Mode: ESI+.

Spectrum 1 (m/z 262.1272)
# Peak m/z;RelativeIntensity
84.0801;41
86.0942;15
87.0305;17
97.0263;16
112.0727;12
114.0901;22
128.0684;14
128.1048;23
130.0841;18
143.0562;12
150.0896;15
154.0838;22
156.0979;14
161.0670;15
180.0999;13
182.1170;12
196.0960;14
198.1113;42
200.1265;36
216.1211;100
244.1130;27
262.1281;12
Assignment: Ion formula C11H20NO6+; adduct and structure open. Class: Carboxylic acids and derivatives. Estimated probability 1.00. Retention time: 17 s.
Peaks:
- 84.0801 C5H10N+
- 97.0263 C5H5O2+
- 114.0901 C6H12NO+
- 128.0684 C6H10NO2+
- 128.1048 C7H14NO+
- 130.0841 C6H12NO2+
- 150.0896 C9H12NO+
- 154.0838 C8H12NO2+
- 180.0999 C10H14NO2+ (CH6O4 lost)
- 182.1170 C10H16NO2+ (CH4O4 lost)
- 196.0960 C10H14NO3+ (CH6O3 lost)
- 198.1113 C10H16NO3+ (CH2O2 + H2O lost)
- 200.1265 C10H18NO3+ (CH2O3 lost)
- 216.1211 C10H18NO4+ (CH2O2 lost)
- 262.1281 C11H20NO6+ precursor

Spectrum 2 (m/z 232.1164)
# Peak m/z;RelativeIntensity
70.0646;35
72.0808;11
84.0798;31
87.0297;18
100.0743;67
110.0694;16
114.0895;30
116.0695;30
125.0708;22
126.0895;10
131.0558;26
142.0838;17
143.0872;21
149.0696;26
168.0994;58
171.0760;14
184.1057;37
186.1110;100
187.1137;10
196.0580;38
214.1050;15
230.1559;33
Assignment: Best ion formula, uncertain: C10H18NO5+. Estimated probability 0.88. Retention time: 18 s.
Peaks:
- 70.0646 C4H8N+
- 72.0808 C4H10N+
- 84.0798 C5H10N+
- 100.0743 C5H10NO+
- 114.0895 C6H12NO+
- 116.0695 C5H10NO2+
- 126.0895 C7H12NO+
- 142.0838 C7H12NO2+ (C3H6O3 lost)
- 168.0994 C9H14NO2+ (CH2O2 + H2O lost)
- 186.1110 C9H16NO3+ (CH2O2 lost)
- 214.1050 C10H16NO4+ (H2O lost)

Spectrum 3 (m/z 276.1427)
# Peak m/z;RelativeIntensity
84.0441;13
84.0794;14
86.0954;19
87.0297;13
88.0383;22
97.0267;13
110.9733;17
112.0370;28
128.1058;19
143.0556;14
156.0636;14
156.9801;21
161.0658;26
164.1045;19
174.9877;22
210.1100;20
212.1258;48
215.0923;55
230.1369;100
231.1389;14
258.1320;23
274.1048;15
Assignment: Ion formula C12H22NO6+; adduct and structure open. Class: Carboxylic acids and derivatives. Estimated probability 1.00. Retention time: 22 s.
Peaks:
- 84.0441 C4H6NO+
- 84.0794 C5H10N+
- 86.0954 C5H12N+
- 88.0383 C3H6NO2+
- 97.0267 C5H5O2+
- 112.0370 C5H6NO2+
- 128.1058 C7H14NO+
- 156.0636 C7H10NO3+
- 164.1045 C10H14NO+
- 210.1100 C11H16NO3+ (CH6O3 lost)
- 212.1258 C11H18NO3+ (CH2O2 + H2O lost)
- 230.1369 C11H20NO4+ (CH2O2 lost)
- 258.1320 C12H20NO5+ (H2O lost)
Ranked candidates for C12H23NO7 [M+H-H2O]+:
- CC(C)CC(NCC(=O)C(O)C(O)C(O)CO)C(=O)O 0.17
- CC(C)CC(NC(C=O)C(O)C(O)C(O)CO)C(=O)O 0.16
- something else 0.67

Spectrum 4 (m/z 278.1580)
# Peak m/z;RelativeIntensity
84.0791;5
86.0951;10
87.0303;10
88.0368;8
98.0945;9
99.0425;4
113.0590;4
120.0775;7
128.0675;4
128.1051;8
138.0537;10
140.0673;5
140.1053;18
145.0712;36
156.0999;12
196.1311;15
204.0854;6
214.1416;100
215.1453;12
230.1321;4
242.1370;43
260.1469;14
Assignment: C12H24NO6+; most likely C12H23NO6 as [M+H]+. No structure assigned. Estimated probability 0.96. Retention time: 26 s.
Peaks:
- 84.0791 C5H10N+
- 86.0951 C5H12N+
- 98.0945 C6H12N+
- 99.0425 C5H7O2+
- 113.0590 C6H9O2+
- 128.1051 C7H14NO+
- 138.0537 C7H8NO2+
- 140.1053 C8H14NO+
- 156.0999 C8H14NO2+
- 196.1311 C11H18NO2+ (CH6O4 lost)
- 204.0854 C8H14NO5+ (C4H10O lost)
- 214.1416 C11H20NO3+ (CH2O2 + H2O lost)
- 242.1370 C12H20NO4+ (2 H2O lost)
- 260.1469 C12H22NO5+ (H2O lost)

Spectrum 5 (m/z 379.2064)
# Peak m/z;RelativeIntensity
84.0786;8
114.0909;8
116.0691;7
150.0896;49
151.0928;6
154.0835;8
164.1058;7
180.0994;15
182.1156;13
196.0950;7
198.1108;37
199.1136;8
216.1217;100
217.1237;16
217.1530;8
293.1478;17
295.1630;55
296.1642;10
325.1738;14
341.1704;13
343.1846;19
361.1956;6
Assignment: C16H31N2O8+; most likely C16H30N2O8 as [M+H]+. No structure assigned. Class: Carboxylic acids and derivatives. Estimated probability 0.98. Retention time: 26 s.
Peaks:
- 114.0909 C6H12NO+
- 116.0691 C5H10NO2+
- 150.0896 C9H12NO+
- 154.0835 C8H12NO2+
- 164.1058 C10H14NO+
- 180.0994 C10H14NO2+
- 182.1156 C10H16NO2+
- 196.0950 C10H14NO3+
- 198.1108 C10H16NO3+
- 216.1217 C10H18NO4+
- 217.1530 C10H21N2O3+
- 293.1478 C15H21N2O4+ (CH10O4 lost)
- 295.1630 C15H23N2O4+ (CH8O4 lost)
- 325.1738 C16H25N2O5+ (3 H2O lost)
- 343.1846 C16H27N2O6+ (2 H2O lost)
- 361.1956 C16H29N2O7+ (H2O lost)
Ranked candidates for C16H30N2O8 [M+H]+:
- CC(C)C(NC(=O)C(NCC(=O)C(O)C(O)C(O)CO)C(C)C)C(=O)O (in silico) 0.10
- CC(C)C(NC(=O)C(NCC1(O)OCC(O)C(O)C1O)C(C)C)C(=O)O (in silico) 0.04
- something else 0.86

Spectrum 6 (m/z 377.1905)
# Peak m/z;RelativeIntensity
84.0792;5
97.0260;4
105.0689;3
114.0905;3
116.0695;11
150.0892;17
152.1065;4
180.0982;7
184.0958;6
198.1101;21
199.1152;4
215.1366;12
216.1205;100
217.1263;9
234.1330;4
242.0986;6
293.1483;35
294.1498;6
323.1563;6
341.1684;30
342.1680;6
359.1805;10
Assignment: C16H29N2O8+; most likely C16H28N2O8 as [M+H]+. No structure assigned. Class: Carboxylic acids and derivatives. Estimated probability 0.98. Retention time: 35 s.
Peaks:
- 84.0792 C5H10N+
- 116.0695 C5H10NO2+
- 150.0892 C9H12NO+
- 184.0958 C9H14NO3+
- 198.1101 C10H16NO3+
- 215.1366 C10H19N2O3+
- 216.1205 C10H18NO4+
- 242.0986 C11H16NO5+
- 293.1483 C15H21N2O4+ (CH8O4 lost)
- 323.1563 C16H23N2O5+ (3 H2O lost)
- 341.1684 C16H25N2O6+ (2 H2O lost)
Ranked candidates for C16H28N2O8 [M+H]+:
- CC(C)C(NCC(=O)C(O)C(O)C(O)CO)C(=O)N1CCCC1C(=O)O (in silico) 0.14
- something else 0.86

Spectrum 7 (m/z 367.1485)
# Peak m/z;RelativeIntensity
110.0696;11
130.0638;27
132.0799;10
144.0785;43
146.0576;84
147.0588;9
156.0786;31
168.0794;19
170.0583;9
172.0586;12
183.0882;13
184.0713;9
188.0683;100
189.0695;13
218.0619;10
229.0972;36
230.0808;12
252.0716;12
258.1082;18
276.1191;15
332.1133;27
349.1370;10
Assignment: Formula C17H22N2O7, ion [M+H]+. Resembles 1-beta-D-Glucopyranosyl-L-tryptophan (NC(Cc1cn(C2OC(CO)C(O)C(O)C2O)c2ccccc12)C(=O)O) but not peak for peak; possibly an isomer. Compound class: Nucleoside and nucleotide analogues. Retention time: 43 s.
Peaks:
- 130.0638 C9H8N+
- 132.0799 C9H10N+
- 144.0785 C10H10N+
- 146.0576 C9H8NO+
- 156.0786 C11H10N+
- 168.0794 C12H10N+
- 170.0583 C11H8NO+
- 172.0586 C7H10NO4+
- 183.0882 C9H13NO3+•
- 188.0683 C11H10NO2+
- 230.0808 C16H10N2+•
- 258.1082 C15H16NO3+
- 276.1191 C15H18NO4+ (C2H5NO3 lost)

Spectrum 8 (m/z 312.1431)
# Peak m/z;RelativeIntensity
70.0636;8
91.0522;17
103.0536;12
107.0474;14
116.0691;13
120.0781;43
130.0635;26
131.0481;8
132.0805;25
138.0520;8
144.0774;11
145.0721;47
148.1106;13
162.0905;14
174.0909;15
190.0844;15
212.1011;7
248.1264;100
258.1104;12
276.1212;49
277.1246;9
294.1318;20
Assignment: C15H22NO6+; most likely C15H21NO6 as [M+H]+. No structure assigned. Estimated probability 0.95. Retention time: 49 s.
Peaks:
- 70.0636 C4H8N+
- 91.0522 C7H7+
- 103.0536 C8H7+
- 107.0474 C7H7O+
- 116.0691 C5H10NO2+
- 130.0635 C9H8N+
- 131.0481 C9H7O+
- 132.0805 C9H10N+
- 148.1106 C10H14N+
- 162.0905 C10H12NO+
- 190.0844 C11H12NO2+
- 248.1264 C14H18NO3+ (CH2O2 + H2O lost)
- 258.1104 C15H16NO3+ (3 H2O lost)
- 276.1212 C15H18NO4+ (2 H2O lost)
- 294.1318 C15H20NO5+ (H2O lost)
Ranked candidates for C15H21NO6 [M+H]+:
- CC1OC(O)(CNC(Cc2ccccc2)C(=O)O)C(O)C1O (in silico) 0.13
- something else 0.87

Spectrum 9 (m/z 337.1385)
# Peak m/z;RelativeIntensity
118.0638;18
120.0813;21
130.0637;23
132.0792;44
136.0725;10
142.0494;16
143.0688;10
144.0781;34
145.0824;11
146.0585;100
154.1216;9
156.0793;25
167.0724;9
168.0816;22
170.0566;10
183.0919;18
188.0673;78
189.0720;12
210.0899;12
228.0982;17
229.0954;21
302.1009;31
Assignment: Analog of 1-beta-D-Glucopyranosyl-L-tryptophan (NC(Cc1cn(C2OC(CO)C(O)C(O)C2O)c2ccccc12)C(=O)O); mass difference -30.0106, -CH2O. Ion C16H21N2O6+, neutral C16H20N2O6. The link is tentative. Retention time: 53 s.
Peaks:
- 118.0638 C8H8N+
- 130.0637 C9H8N+
- 132.0792 C9H10N+
- 142.0494 C6H8NO3+
- 143.0688 C7H11O3+
- 144.0781 C10H10N+
- 146.0585 C9H8NO+
- 156.0793 C11H10N+
- 170.0566 C8H10O4+•
- 188.0673 C11H10NO2+
- 210.0899 C14H12NO+
- 228.0982 C14H14NO2+
- 229.0954 C13H13N2O2+
- 302.1009 C16H16NO5+ (H2O + NH3 lost)

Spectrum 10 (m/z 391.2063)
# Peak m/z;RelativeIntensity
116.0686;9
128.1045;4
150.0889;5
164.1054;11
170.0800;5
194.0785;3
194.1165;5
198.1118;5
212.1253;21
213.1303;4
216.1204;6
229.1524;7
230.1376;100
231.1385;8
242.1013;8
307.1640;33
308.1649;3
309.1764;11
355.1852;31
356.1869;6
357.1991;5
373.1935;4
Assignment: C17H31N2O8+; most likely C17H30N2O8 as [M+H]+. No structure assigned. Class: Carboxylic acids and derivatives. Estimated probability 0.92. Retention time: 63 s.
Peaks:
- 116.0686 C5H10NO2+
- 128.1045 C7H14NO+
- 150.0889 C9H12NO+
- 164.1054 C10H14NO+
- 170.0800 C8H12NO3+
- 194.1165 C11H16NO2+
- 198.1118 C10H16NO3+
- 212.1253 C11H18NO3+
- 216.1204 C10H18NO4+
- 229.1524 C11H21N2O3+
- 230.1376 C11H20NO4+
- 242.1013 C11H16NO5+
- 307.1640 C16H23N2O4+ (CH8O4 lost)
- 309.1764 C16H25N2O4+ (CH6O4 lost)
- 355.1852 C17H27N2O6+ (2 H2O lost)
Ranked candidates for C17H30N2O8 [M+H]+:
- CC(C)CC(NCC(=O)C(O)C(O)C(O)CO)C(=O)N1CCCC1C(=O)O (in silico) 0.17
- CCC(C)C(NCC(=O)C(O)C(O)C(O)CO)C(=O)N1CCCC1C(=O)O (in silico) 0.03
- something else 0.80

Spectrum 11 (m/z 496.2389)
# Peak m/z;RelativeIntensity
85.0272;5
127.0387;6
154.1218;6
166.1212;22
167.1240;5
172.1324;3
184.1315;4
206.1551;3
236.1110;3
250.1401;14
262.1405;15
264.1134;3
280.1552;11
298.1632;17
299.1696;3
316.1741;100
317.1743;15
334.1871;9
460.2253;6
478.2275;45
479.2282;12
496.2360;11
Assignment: C21H38NO12+; most likely C21H37NO12 as [M+H]+. No structure assigned. Class: Organooxygen compounds. Estimated probability 0.98. Retention time: 64 s.
Peaks:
- 85.0272 C4H5O2+
- 127.0387 C6H7O3+
- 154.1218 C9H16NO+
- 166.1212 C10H16NO+
- 184.1315 C10H18NO2+
- 250.1401 C14H20NO3+
- 262.1405 C15H20NO3+
- 298.1632 C15H24NO5+
- 316.1741 C15H26NO6+
- 496.2360 C21H38NO12+ precursor

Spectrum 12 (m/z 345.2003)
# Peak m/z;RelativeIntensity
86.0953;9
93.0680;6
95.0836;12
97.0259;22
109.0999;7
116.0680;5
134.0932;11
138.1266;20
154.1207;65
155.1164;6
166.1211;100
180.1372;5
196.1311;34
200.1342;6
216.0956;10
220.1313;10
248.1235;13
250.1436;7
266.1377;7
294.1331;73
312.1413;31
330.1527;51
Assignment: Ion formula C16H29N2O6+; adduct and structure open. This ion alone may not settle the call. Estimated probability 0.94. Retention time: 75 s.
Peaks:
- 86.0953 C5H12N+
- 93.0680 C7H9+
- 95.0836 C7H11+
- 109.0999 C8H13+
- 138.1266 C9H16N+
- 154.1207 C9H16NO+
- 155.1164 C8H15N2O+
- 166.1211 C10H16NO+
- 180.1372 C11H18NO+
- 196.1311 C11H18NO2+
- 220.1313 C13H18NO2+
- 266.1377 C14H20NO4+ (C2H9NO2 lost)

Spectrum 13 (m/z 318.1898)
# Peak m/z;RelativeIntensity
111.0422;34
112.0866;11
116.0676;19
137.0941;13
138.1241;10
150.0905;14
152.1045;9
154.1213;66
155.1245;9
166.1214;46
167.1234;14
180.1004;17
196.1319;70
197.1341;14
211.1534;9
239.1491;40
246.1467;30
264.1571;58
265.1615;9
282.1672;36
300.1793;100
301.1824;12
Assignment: C15H28NO6+; most likely C15H27NO6 as [M+H]+. No structure assigned. Estimated probability 0.93. Retention time: 141 s.
Peaks:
- 111.0422 C6H7O2+
- 137.0941 C9H13O+
- 150.0905 C9H12NO+
- 152.1045 C9H14NO+
- 154.1213 C9H16NO+
- 166.1214 C10H16NO+
- 196.1319 C11H18NO2+
- 239.1491 C13H21NO3+•
- 246.1467 C15H20NO2+ (H8O4 lost)
- 264.1571 C15H22NO3+ (3 H2O lost)
- 282.1672 C15H24NO4+ (2 H2O lost)
- 300.1793 C15H26NO5+ (H2O lost)

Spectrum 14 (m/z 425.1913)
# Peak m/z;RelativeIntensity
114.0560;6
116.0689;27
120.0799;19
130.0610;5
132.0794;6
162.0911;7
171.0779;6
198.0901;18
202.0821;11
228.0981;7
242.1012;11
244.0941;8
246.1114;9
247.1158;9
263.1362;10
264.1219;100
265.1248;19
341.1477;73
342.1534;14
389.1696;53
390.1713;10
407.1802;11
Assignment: C20H29N2O8+; most likely C20H28N2O8 as [M+H]+. No structure assigned. Class: Carboxylic acids and derivatives. Estimated probability 0.93. Retention time: 154 s.
Peaks:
- 116.0689 C5H10NO2+
- 120.0799 C8H10N+
- 132.0794 C9H10N+
- 171.0779 C12H11O+
- 198.0901 C13H12NO+
- 228.0981 C14H14NO2+
- 242.1012 C11H16NO5+
- 244.0941 C14H14NO3+
- 246.1114 C14H16NO3+
- 247.1158 C11H19O6+
- 263.1362 C14H19N2O3+
- 264.1219 C14H18NO4+
- 341.1477 C19H21N2O4+ (CH8O4 lost)
- 389.1696 C20H25N2O6+ (2 H2O lost)
- 407.1802 C20H27N2O7+ (H2O lost)
Ranked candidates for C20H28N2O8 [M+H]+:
- O=C(CNC(Cc1ccccc1)C(=O)N1CCCC1C(=O)O)C(O)C(O)C(O)CO (in silico) 0.13
- O=C(O)C1CCCN1C(=O)C(Cc1ccccc1)NCC1(O)OC(CO)C(O)C1O (in silico) 0.04
- something else 0.83

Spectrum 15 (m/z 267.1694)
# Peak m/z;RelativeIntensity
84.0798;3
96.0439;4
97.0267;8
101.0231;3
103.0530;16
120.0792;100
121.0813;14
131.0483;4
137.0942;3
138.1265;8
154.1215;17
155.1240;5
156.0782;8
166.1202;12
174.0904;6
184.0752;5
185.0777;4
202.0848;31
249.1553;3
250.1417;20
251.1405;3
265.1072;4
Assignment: Ion formula C14H23N2O3+; adduct and structure open. Class: Carboxylic acids and derivatives. Estimated probability 0.91. Retention time: 175 s.
Peaks:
- 97.0267 C5H5O2+
- 103.0530 C8H7+
- 120.0792 C8H10N+
- 138.1265 C9H16N+
- 154.1215 C9H16NO+
- 156.0782 C11H10N+
- 166.1202 C10H16NO+
- 174.0904 C11H12NO+ (C3H11NO2 lost)
- 250.1417 C14H20NO3+ (NH3 lost)
Ranked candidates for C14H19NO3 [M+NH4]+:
- 2-pentanamido-3-phenylpropanoic acid, CCCCC(=O)NC(Cc1ccccc1)C(=O)O 0.24
- something else 0.76

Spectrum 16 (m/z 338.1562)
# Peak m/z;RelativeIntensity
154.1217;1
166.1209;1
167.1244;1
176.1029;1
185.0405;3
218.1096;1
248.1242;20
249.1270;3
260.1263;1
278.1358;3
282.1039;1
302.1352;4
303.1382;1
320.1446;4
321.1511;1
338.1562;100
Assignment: C15H25NNaO6+; most likely C15H25NO6 as [M+Na]+. No structure assigned. Estimated probability 0.98. Retention time: 186 s.
Peaks:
- 166.1209 C10H16NO+
- 176.1029 C9H15NNaO+
- 185.0405 C6H10NaO5+
- 278.1358 C15H20NO4+ (H5NaO2 lost)
- 320.1446 C15H23NNaO5+ (H2O lost)
- 338.1562 C15H25NNaO6+ precursor

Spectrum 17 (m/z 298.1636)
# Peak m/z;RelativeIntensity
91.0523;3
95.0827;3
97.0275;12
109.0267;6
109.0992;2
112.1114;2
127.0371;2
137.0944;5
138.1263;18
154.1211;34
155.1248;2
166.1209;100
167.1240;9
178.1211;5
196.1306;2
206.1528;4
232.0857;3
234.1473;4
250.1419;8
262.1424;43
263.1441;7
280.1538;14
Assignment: Ion formula C15H24NO5+; adduct and structure open. Estimated probability 0.95. Retention time: 187 s.
Peaks:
- 97.0275 C5H5O2+
- 109.0267 C6H5O2+
- 137.0944 C9H13O+
- 138.1263 C9H16N+
- 154.1211 C9H16NO+
- 166.1209 C10H16NO+
- 178.1211 C11H16NO+
- 250.1419 C14H20NO3+ (CH4O2 lost)
- 262.1424 C15H20NO3+ (2 H2O lost)

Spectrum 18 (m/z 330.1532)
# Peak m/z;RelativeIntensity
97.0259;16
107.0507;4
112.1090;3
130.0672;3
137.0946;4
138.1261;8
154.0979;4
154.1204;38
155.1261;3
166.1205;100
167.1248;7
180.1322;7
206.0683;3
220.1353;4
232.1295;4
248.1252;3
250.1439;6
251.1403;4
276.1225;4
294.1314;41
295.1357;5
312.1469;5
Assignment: Ion formula C15H24NO7+; adduct and structure open. Estimated probability 0.98. Retention time: 193 s.
Peaks:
- 137.0946 C9H13O+
- 138.1261 C9H16N+
- 154.1204 C9H16NO+
- 166.1205 C10H16NO+
- 232.1295 C14H18NO2+ (CH6O5 lost)
- 294.1314 C15H20NO5+ (2 H2O lost)

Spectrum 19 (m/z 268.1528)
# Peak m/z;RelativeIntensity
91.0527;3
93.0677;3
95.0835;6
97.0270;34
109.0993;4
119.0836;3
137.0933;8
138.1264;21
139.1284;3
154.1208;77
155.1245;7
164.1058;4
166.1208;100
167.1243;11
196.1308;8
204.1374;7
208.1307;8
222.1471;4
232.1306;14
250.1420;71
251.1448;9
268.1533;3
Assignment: Ion formula C14H22NO4+; adduct and structure open. Estimated probability 0.99. Retention time: 198 s.
Peaks:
- 95.0835 C7H11+
- 97.0270 C5H5O2+
- 109.0993 C8H13+
- 138.1264 C9H16N+
- 154.1208 C9H16NO+
- 166.1208 C10H16NO+
- 196.1308 C11H18NO2+ (C3H4O2 lost)
- 204.1374 C13H18NO+ (CH2O2 + H2O lost)
- 208.1307 C12H18NO2+ (C2H4O2 lost)
- 232.1306 C14H18NO2+ (2 H2O lost)
- 250.1420 C14H20NO3+ (H2O lost)
- 268.1533 C14H22NO4+ precursor

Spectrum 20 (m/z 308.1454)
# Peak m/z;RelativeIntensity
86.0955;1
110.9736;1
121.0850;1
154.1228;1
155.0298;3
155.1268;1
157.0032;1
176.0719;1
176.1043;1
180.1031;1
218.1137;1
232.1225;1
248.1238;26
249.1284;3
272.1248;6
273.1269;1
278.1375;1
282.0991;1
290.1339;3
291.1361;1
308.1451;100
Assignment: C14H23NNaO5+; most likely C14H23NO5 as [M+Na]+. No structure assigned. Estimated probability 0.93. Retention time: 198 s.
Peaks:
- 155.0298 C5H8NaO4+
- 176.1043 C11H14NO+
- 248.1238 C12H19NNaO3+ (C2H4O2 lost)
- 290.1339 C14H21NNaO4+ (H2O lost)
- 308.1451 C14H23NNaO5+ precursor

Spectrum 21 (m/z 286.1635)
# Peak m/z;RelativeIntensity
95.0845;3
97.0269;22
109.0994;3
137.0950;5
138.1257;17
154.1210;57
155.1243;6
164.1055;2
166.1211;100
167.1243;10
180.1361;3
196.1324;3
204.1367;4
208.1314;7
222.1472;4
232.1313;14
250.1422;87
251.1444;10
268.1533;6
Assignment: C14H24NO5+; most likely C14H23NO5 as [M+H]+. No structure assigned. Estimated probability 0.98. Retention time: 199 s.
Peaks:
- 97.0269 C5H5O2+
- 137.0950 C9H13O+
- 138.1257 C9H16N+
- 154.1210 C9H16NO+
- 166.1211 C10H16NO+
- 204.1367 C13H18NO+ (CH6O4 lost)
- 208.1314 C12H18NO2+ (C2H6O3 lost)
- 232.1313 C14H18NO2+ (3 H2O lost)
- 250.1422 C14H20NO3+ (2 H2O lost)
- 268.1533 C14H22NO4+ (H2O lost)

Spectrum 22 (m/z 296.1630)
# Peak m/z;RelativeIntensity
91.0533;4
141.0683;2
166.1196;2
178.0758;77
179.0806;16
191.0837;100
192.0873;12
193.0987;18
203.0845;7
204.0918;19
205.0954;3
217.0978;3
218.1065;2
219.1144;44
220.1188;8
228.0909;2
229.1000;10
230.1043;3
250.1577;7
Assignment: Ion formula C19H22NO2+; adduct and structure open. Estimated probability 0.99. Retention time: 200 s.
Peaks:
- 178.0758 C14H10+•
- 191.0837 C15H11+
- 193.0987 C15H13+
- 203.0845 C16H11+ (C3H11NO2 lost)
- 204.0918 C16H12+•
- 219.1144 C17H15+ (C2H7NO2 lost)
- 229.1000 C18H13+ (CH9NO2 lost)
- 250.1577 C18H20N+ (CH2O2 lost)

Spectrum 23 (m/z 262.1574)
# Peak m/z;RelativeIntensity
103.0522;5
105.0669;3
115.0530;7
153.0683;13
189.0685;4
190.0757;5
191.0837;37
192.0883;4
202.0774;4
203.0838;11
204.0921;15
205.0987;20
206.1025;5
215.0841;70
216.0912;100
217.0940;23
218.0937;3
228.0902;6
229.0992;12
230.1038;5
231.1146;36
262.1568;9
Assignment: Ion formula C19H20N+; adduct and structure open. Class: Dibenzocycloheptenes. Estimated probability 1.00. Retention time: 208 s.
Peaks:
- 103.0522 C8H7+
- 115.0530 C9H7+
- 153.0683 C12H9+
- 191.0837 C15H11+ (C4H9N lost)
- 203.0838 C16H11+ (C3H9N lost)
- 204.0921 C16H12+•
- 205.0987 C16H13+ (C3H7N lost)
- 216.0912 C17H12+•
- 231.1146 C18H15+ (CH5N lost)
- 262.1568 C19H20N+ precursor

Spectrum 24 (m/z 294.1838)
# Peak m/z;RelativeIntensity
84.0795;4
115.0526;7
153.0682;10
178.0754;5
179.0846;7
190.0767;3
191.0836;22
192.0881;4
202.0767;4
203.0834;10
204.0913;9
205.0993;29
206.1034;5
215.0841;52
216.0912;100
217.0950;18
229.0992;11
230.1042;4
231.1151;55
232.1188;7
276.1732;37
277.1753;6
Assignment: C20H24NO+; most likely C20H23NO as [M+H]+. No structure assigned. Class: Dibenzocycloheptenes. Estimated probability 1.00. Retention time: 211 s.
Peaks:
- 115.0526 C9H7+
- 153.0682 C12H9+
- 179.0846 C14H11+
- 191.0836 C15H11+
- 205.0993 C16H13+ (C4H11NO lost)
- 216.0912 C17H12+•
- 231.1151 C18H15+ (C2H9NO lost)
- 276.1732 C20H22N+ (H2O lost)
Ranked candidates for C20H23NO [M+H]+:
- E-10-Hydroxyamitriptyline, CN(C)CCC=C1c2ccccc2CC(O)c2ccccc21 0.47
- CN(C)CCCC1(O)C=c2ccccc2=Cc2ccccc21 0.09
- CN(C)CCCC1(O)c2ccccc2C=Cc2ccccc21 0.05
- something else 0.39

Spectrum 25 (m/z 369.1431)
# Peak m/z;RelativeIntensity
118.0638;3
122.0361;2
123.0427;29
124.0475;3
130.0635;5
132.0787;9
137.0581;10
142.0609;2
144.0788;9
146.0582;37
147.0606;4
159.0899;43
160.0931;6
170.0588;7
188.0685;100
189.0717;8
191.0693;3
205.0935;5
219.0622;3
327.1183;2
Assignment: Level 3: related to the [M+H]+ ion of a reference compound, O=C(CCc1ccccc1)NC(Cc1c[nH]c2ccccc12)C(=O)O, with +O2 (+31.9898 Da). Formula C20H20N2O5, [M+H]+. Most simply two more oxygens, position undetermined. The link is tentative. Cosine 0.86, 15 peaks. Retention time: 223 s.
Peaks:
- 118.0638 C8H8N+
- 123.0427 C7H7O2+
- 130.0635 C9H8N+
- 132.0787 C9H10N+
- 137.0581 C8H9O2+
- 144.0788 C10H10N+
- 146.0582 C9H8NO+
- 159.0899 C10H11N2+
- 170.0588 C11H8NO+
- 188.0685 C11H10NO2+
- 205.0935 C11H13N2O2+

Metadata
Source: Homo sapiens
Instrument: maXis
Preparation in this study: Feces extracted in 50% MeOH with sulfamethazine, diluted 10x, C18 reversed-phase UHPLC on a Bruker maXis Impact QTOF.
Extract: 50% methanol
Method: C18 RP-UHPLC, Bruker maXis Impact
Treatment: no buffer
Material: feces
Clinical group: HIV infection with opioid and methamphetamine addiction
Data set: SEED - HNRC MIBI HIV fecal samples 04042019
